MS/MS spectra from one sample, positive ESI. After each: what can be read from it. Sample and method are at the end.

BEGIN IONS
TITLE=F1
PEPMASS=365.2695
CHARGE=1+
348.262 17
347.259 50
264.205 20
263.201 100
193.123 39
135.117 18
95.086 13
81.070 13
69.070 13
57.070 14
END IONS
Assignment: Composition C22H37O4+; not identified further. It comes off at 5.6 min.
Peak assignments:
  57.070 C4H9+
  69.070 C5H9+
  81.070 C6H9+
  95.086 C7H11+
  135.117 C10H15+
  193.123 C12H17O2+
  263.201 C17H27O2+
  347.259 C22H35O3+ loss of H2O

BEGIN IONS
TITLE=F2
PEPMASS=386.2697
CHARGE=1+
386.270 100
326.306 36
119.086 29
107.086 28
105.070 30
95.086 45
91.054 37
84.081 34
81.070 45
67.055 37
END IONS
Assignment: Composition C24H36NO3+; not identified further. It comes off at 5.6 min.
Peak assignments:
  67.055 C5H7+
  81.070 C6H9+
  84.081 C5H10N+
  91.054 C7H7+
  95.086 C7H11+
  105.070 C8H9+
  107.086 C8H11+
  119.086 C9H11+
  386.270 C24H36NO3+ precursor

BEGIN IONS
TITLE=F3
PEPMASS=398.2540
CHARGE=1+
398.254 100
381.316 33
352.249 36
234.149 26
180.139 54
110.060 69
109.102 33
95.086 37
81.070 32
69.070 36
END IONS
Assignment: Composition C21H36NO6+; not identified further. It comes off at 5.7 min.
Peak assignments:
  69.070 C5H9+
  81.070 C6H9+
  95.086 C7H11+
  109.102 C8H13+
  110.060 C6H8NO+
  180.139 C11H18NO+
  234.149 C14H20NO2+
  352.249 C20H34NO4+ loss of CH2O2
  398.254 C21H36NO6+ precursor

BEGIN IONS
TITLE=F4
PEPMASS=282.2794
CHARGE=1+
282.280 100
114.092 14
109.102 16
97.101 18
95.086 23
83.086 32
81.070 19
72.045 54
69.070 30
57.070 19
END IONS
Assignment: Composition C18H36NO+; not identified further. Likely class: Fatty Acyls. It comes off at 5.7 min.
Peak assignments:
  57.070 C4H9+
  69.070 C5H9+
  72.045 C3H6NO+
  81.070 C6H9+
  83.086 C6H11+
  95.086 C7H11+
  97.101 C7H13+
  109.102 C8H13+
  114.092 C6H12NO+
  282.280 C18H36NO+ precursor

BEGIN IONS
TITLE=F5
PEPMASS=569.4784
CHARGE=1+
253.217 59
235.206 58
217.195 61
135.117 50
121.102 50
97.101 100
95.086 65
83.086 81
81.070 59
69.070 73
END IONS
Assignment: Ion formula probably C34H65O6+. It comes off at 5.7 min.
Peak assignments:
  69.070 C5H9+
  81.070 C6H9+
  83.086 C6H11+
  95.086 C7H11+
  97.101 C7H13+
  135.117 C10H15+
  217.195 C16H25+
  235.206 C16H27O+
  253.217 C16H29O2+

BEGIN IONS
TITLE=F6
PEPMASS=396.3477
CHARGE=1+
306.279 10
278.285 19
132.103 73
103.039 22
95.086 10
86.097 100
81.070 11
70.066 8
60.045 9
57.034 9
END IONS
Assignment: C24H46NO3+; most likely C24H45NO3 as [M+H]+. No structure assigned. Likely class: Carboxylic acids and derivatives. It comes off at 5.8 min.
Peak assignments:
  57.034 C3H5O+
  60.045 C2H6NO+
  70.066 C4H8N+
  81.070 C6H9+
  86.097 C5H12N+
  95.086 C7H11+
  103.039 C4H7O3+
  132.103 C6H14NO2+
  278.285 C19H36N+
  306.279 C20H36NO+ loss of C4H10O2

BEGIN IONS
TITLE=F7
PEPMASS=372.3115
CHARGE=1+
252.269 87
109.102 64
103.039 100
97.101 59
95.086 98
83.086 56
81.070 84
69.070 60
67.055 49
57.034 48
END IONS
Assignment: Ion formula probably C21H42NO4+. It comes off at 5.8 min.
Peak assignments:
  57.034 C3H5O+
  67.055 C5H7+
  69.070 C5H9+
  81.070 C6H9+
  83.086 C6H11+
  95.086 C7H11+
  97.101 C7H13+
  103.039 C4H7O3+
  109.102 C8H13+
  252.269 C17H34N+

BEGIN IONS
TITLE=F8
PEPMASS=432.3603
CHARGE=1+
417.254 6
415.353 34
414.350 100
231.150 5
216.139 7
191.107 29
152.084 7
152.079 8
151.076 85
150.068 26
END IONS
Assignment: Unassigned. It comes off at 5.8 min.

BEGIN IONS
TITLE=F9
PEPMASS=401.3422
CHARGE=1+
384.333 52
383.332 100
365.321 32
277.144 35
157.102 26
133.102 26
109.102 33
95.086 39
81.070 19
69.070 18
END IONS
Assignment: C27H45O2+; most likely C27H44O2 as [M+H]+. No structure assigned. It comes off at 5.8 min.
Ranked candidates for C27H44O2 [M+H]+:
  cholesta-5,7-dien-3beta,25-diol, CC(CCCC(C)(C)O)C1CCC2C3=CC=C4CC(O)CCC4(C)C3CCC21C, p=0.05
  alfacalcidol, C=C1C(=CC=C2CCCC3(C)C2CCC3C(C)CCCC(C)C)CC(O)CC1O, p=0.04
  CC(C)CCCC(C)C1CCC2C3=C(C(=O)CC21C)C1(C)CCC(O)CC1CC3, p=0.04
  other, p=0.87
Peak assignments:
  69.070 C5H9+
  81.070 C6H9+
  95.086 C7H11+
  109.102 C8H13+
  133.102 C10H13+
  157.102 C12H13+
  365.321 C27H41+ loss of 2 H2O
  383.332 C27H43O+ loss of H2O

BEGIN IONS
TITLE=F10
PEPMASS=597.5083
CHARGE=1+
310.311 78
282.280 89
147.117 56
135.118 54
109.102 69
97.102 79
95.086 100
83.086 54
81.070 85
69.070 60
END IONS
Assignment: Composition C36H69O6+; not identified further. It comes off at 5.9 min.
Peak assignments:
  69.070 C5H9+
  81.070 C6H9+
  83.086 C6H11+
  95.086 C7H11+
  97.102 C7H13+
  109.102 C8H13+
  135.118 C10H15+
  147.117 C11H15+

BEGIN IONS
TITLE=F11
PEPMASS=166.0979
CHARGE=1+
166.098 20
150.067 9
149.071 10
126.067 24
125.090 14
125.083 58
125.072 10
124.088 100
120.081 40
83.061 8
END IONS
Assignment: Composition C8H12N3O+; not identified further. It comes off at 5.9 min.
Peak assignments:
  83.061 C4H7N2+ loss of C4H5NO
  124.088 C6H10N3+ loss of C2H2O
  125.072 C6H9N2O+ loss of C2H3N
  126.067 C5H8N3O+ loss of C3H4
  149.071 C8H9N2O+ loss of NH3
  150.067 C7H8N3O+ loss of CH4
  166.098 C8H12N3O+ precursor

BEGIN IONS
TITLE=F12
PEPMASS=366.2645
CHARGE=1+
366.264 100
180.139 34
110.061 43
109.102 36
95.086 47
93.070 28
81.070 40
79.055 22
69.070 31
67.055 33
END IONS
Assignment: Composition C21H36NO4+; not identified further. It comes off at 5.9 min.
Peak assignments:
  67.055 C5H7+
  69.070 C5H9+
  79.055 C6H7+
  81.070 C6H9+
  93.070 C7H9+
  95.086 C7H11+
  109.102 C8H13+
  110.061 C6H8NO+
  180.139 C11H18NO+
  366.264 C21H36NO4+ precursor

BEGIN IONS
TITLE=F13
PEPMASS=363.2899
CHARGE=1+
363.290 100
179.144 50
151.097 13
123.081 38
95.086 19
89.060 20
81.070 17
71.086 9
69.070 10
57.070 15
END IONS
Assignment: Composition C23H39O3+; not identified further. It comes off at 5.9 min.
Peak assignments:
  57.070 C4H9+
  69.070 C5H9+
  71.086 C5H11+
  81.070 C6H9+
  95.086 C7H11+
  123.081 C8H11O+
  179.144 C12H19O+
  363.290 C23H39O3+ precursor

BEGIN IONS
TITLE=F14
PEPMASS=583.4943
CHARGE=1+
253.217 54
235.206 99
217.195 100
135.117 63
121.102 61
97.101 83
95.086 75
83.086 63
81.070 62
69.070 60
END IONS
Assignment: Composition C35H67O6+; not identified further. Another ion of the same compound would help confirm this. It comes off at 6.0 min.
Peak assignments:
  69.070 C5H9+
  81.070 C6H9+
  83.086 C6H11+
  95.086 C7H11+
  97.101 C7H13+
  135.117 C10H15+
  217.195 C16H25+
  235.206 C16H27O+
  253.217 C16H29O2+

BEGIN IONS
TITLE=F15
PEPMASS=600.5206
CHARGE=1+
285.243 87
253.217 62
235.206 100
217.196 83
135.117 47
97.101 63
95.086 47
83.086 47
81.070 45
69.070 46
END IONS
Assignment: C35H70NO6+; most likely C35H66O6 as [M+NH4]+. No structure assigned. It comes off at 6.0 min.
Peak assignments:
  69.070 C5H9+
  81.070 C6H9+
  83.086 C6H11+
  95.086 C7H11+
  97.101 C7H13+
  135.117 C10H15+
  217.196 C16H25+
  235.206 C16H27O+
  253.217 C16H29O2+
  285.243 C17H33O3+

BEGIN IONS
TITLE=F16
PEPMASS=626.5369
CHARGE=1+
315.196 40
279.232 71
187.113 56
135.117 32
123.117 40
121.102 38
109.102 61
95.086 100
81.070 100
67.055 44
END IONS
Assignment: C37H72NO6+; most likely C37H68O6 as [M+NH4]+. No structure assigned. It comes off at 6.1 min.
Ranked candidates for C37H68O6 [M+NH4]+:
  CCCCCCC(O)CC=CCCCCCCCC(=O)OCOC(=O)CCCCCCCC=CCC(O)CCCCCC, p=0.09
  CCCCCC=CCC(O)CCCCCCCCC(=O)OCOC(=O)CCCCCCCCC(O)CC=CCCCCC, p=0.05
  other, p=0.86
Peak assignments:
  67.055 C5H7+
  81.070 C6H9+
  95.086 C7H11+
  109.102 C8H13+
  123.117 C9H15+
  135.117 C10H15+
  187.113 C13H15O+
  279.232 C18H31O2+
  315.196 C20H27O3+

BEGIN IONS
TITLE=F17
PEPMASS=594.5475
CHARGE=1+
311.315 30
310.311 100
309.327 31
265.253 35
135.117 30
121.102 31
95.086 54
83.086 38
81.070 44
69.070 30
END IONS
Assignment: Composition C37H72NO4+; not identified further. It comes off at 6.1 min.
Peak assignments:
  69.070 C5H9+
  81.070 C6H9+
  83.086 C6H11+
  95.086 C7H11+
  135.117 C10H15+
  265.253 C18H33O+
  310.311 C20H40NO+

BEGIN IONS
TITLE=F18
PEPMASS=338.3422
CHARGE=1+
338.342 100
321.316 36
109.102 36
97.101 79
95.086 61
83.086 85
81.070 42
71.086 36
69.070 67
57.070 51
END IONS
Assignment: Composition C22H44NO+; not identified further. Likely class: Fatty Acyls. It comes off at 6.1 min.
Peak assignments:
  57.070 C4H9+
  69.070 C5H9+
  71.086 C5H11+
  81.070 C6H9+
  83.086 C6H11+
  95.086 C7H11+
  97.101 C7H13+
  109.102 C8H13+
  321.316 C22H41O+ loss of NH3
  338.342 C22H44NO+ precursor

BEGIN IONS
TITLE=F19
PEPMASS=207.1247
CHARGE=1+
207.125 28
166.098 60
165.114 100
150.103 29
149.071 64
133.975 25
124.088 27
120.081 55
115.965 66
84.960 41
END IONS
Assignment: Composition C10H15N4O+; not identified further. Another ion of the same compound would help confirm this. It comes off at 6.3 min.
Peak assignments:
  120.081 C8H10N+ loss of C2H5N3O
  124.088 C6H10N3+ loss of C4H5NO
  149.071 C8H9N2O+ loss of C2H6N2
  150.103 C8H12N3+ loss of C2H3NO
  165.114 C8H13N4+ loss of C2H2O
  166.098 C8H12N3O+ loss of C2H3N
  207.125 C10H15N4O+ precursor

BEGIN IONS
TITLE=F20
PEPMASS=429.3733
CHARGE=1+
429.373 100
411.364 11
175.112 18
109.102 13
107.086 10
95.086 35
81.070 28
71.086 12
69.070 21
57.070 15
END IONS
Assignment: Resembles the [M+H-H2O]+ spectrum of cholestan-6-oxo-3,5-diol (LMST01010126) (CC(C)CCCC(C)C1CCC2C3CC(=O)C4(O)CC(O)CCC4(C)C3CCC12C, m/z 401.3414); the precursor differs by +C2H4. That gives C29H49O2+. The link is tentative. It comes off at 6.3 min.
Peak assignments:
  57.070 C4H9+
  69.070 C5H9+
  71.086 C5H11+
  81.070 C6H9+
  95.086 C7H11+
  107.086 C8H11+
  109.102 C8H13+
  175.112 C12H15O+
  411.364 C29H47O+ loss of H2O
  429.373 C29H49O2+ precursor

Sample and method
Sample origin: Mus musculus
Instrument: Q Exactive
Run details: material: feces
Study: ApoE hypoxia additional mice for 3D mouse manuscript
Keywords: bile acids, murine
